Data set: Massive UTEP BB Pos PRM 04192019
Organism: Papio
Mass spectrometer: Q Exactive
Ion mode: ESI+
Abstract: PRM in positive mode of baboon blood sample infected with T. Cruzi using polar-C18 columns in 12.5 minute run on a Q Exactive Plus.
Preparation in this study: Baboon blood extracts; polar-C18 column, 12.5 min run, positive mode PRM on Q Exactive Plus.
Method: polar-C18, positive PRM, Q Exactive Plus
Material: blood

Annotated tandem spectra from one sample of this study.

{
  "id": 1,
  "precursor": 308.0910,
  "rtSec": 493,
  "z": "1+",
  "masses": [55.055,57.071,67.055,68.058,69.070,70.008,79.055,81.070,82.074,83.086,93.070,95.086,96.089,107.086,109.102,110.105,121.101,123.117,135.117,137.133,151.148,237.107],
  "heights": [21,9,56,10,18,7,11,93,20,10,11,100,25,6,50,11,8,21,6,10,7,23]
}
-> Formula only (level 4): ion C18H14NO4+; adduct uncertain.
Fragment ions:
  m/z 55.055 C4H7+
  m/z 67.055 C5H7+
  m/z 79.055 C6H7+

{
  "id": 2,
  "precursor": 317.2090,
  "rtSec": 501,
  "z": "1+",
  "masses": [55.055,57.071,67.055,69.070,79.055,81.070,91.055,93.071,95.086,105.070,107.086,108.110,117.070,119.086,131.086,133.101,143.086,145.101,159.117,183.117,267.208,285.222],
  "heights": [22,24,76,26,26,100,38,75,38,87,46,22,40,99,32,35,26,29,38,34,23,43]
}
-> Ion formula probably C20H29O3+.
Fragment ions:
  m/z 55.055 C4H7+
  m/z 57.071 C4H9+
  m/z 67.055 C5H7+
  m/z 69.070 C5H9+
  m/z 79.055 C6H7+
  m/z 81.070 C6H9+
  m/z 91.055 C7H7+
  m/z 93.071 C7H9+
  m/z 95.086 C7H11+
  m/z 105.070 C8H9+
  m/z 107.086 C8H11+
  m/z 117.070 C9H9+
  m/z 119.086 C9H11+
  m/z 131.086 C10H11+
  m/z 133.101 C10H13+
  m/z 143.086 C11H11+
  m/z 145.101 C11H13+
  m/z 159.117 C12H15+
  m/z 183.117 C14H15+

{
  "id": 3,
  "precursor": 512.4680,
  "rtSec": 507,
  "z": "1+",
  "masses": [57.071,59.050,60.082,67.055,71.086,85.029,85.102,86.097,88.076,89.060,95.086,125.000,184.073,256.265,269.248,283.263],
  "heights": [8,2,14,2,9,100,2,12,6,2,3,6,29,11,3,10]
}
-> Composition C31H62NO4+; not identified further. Class: Fatty Acyls.
Fragment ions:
  m/z 57.071 C4H9+
  m/z 60.082 C3H10N+
  m/z 71.086 C5H11+
  m/z 85.029 C4H5O2+
  m/z 86.097 C5H12N+
  m/z 88.076 C4H10NO+
  m/z 256.265 C16H34NO+
  m/z 283.263 C18H35O2+

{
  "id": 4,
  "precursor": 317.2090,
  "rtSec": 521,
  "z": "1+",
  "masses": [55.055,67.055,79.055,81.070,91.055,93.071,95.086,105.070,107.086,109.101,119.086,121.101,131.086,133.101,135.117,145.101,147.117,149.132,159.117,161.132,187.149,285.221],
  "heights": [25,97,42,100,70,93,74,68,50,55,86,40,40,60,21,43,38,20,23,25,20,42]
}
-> C20H29O3+; most likely C20H28O3 as [M+H]+. No structure assigned.
Fragment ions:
  m/z 55.055 C4H7+
  m/z 67.055 C5H7+
  m/z 79.055 C6H7+
  m/z 81.070 C6H9+
  m/z 91.055 C7H7+
  m/z 93.071 C7H9+
  m/z 95.086 C7H11+
  m/z 105.070 C8H9+
  m/z 107.086 C8H11+
  m/z 109.101 C8H13+
  m/z 119.086 C9H11+
  m/z 121.101 C9H13+
  m/z 131.086 C10H11+
  m/z 133.101 C10H13+
  m/z 135.117 C10H15+
  m/z 145.101 C11H13+
  m/z 147.117 C11H15+
  m/z 149.132 C11H17+
  m/z 159.117 C12H15+
  m/z 161.132 C12H17+
  m/z 187.149 C14H19+

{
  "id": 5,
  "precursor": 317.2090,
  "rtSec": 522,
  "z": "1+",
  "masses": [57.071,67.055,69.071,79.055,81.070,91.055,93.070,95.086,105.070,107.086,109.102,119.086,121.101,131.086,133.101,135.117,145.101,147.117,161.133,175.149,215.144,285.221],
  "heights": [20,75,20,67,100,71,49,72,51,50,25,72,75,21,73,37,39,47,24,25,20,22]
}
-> Ion formula probably C20H29O3+.
Fragment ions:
  m/z 57.071 C4H9+
  m/z 67.055 C5H7+
  m/z 69.071 C5H9+
  m/z 79.055 C6H7+
  m/z 81.070 C6H9+
  m/z 91.055 C7H7+
  m/z 93.070 C7H9+
  m/z 95.086 C7H11+
  m/z 105.070 C8H9+
  m/z 107.086 C8H11+
  m/z 109.102 C8H13+
  m/z 119.086 C9H11+
  m/z 121.101 C9H13+
  m/z 131.086 C10H11+
  m/z 133.101 C10H13+
  m/z 135.117 C10H15+
  m/z 145.101 C11H13+
  m/z 147.117 C11H15+
  m/z 161.133 C12H17+
  m/z 175.149 C13H19+
  m/z 215.144 C15H19O+
Possible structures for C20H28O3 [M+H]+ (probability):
  10% hydroxyretinoate, CC(C=CC1=C(C)C(O)CCC1(C)C)=CC=CC(C)=CC(=O)O
  3% C=CC1(C)CC2CCC3C(C)(C(=O)O)CCCC3(C)C2=CC1=O
  87% other

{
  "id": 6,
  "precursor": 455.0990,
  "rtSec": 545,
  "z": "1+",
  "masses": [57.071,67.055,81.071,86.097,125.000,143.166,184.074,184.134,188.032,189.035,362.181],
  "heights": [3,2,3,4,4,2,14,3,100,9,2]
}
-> Not annotated.

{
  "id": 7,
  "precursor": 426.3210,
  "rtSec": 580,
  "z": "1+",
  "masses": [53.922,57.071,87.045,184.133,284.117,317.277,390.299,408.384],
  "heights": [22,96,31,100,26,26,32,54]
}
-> Composition C24H44NO5+; not identified further.
Fragment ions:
  m/z 57.071 C4H9+
  m/z 87.045 C4H7O2+
  m/z 184.133 C10H18NO2+
  m/z 390.299 C24H40NO3+ (loss of 2 H2O)
